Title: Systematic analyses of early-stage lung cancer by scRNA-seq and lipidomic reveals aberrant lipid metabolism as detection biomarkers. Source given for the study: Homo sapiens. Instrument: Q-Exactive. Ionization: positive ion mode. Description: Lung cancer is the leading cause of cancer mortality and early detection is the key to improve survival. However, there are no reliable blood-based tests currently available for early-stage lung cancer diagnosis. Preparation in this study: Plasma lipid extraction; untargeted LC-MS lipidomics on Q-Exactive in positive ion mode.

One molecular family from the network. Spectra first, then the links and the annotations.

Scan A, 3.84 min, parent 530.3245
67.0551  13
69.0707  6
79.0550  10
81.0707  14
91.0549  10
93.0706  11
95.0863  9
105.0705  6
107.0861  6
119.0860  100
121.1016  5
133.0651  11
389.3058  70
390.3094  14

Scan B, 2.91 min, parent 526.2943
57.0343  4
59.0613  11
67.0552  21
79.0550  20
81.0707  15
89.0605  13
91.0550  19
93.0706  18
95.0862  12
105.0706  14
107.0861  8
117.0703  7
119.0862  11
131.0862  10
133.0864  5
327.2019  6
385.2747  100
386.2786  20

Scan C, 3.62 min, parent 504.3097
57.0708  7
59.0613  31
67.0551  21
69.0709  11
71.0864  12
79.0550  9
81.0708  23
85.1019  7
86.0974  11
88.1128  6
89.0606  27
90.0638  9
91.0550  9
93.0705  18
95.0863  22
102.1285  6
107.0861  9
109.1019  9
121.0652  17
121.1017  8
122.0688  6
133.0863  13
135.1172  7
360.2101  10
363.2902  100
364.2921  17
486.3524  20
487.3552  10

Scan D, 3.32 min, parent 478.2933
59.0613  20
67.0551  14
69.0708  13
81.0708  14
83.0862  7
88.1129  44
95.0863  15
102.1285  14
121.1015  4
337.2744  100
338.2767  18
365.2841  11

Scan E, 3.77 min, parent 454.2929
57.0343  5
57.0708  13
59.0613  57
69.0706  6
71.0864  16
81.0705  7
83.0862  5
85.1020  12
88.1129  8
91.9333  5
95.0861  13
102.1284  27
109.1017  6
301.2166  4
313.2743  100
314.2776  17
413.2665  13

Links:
B to A: +4.0302, +H4
D to B: +48.0010, +C4
E to D: +24.0004, +C2
E to C: +50.0168, +C4H2

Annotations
B: Level 3: LPE 22:6 | C27H44NO7P | [M+H]+. Double-bond position and branching are not determined.
A: lysophosphatidylethanolamine; LPE 22:4; C27H48NO7P; [M+H]+.
D: Fragment formulas: 337.2744 C21H37O3+, 88.1129 C5H14N+. [M+H]+ of LPE 18:2, C23H44NO7P (rule-based lipid annotation).
E: Lipid: LPE 16:0 (C21H44NO7P, [M+H]+).
C: Lipid: LPE 20:3 (C25H46NO7P, [M+H]+). Double-bond position and branching are not determined.
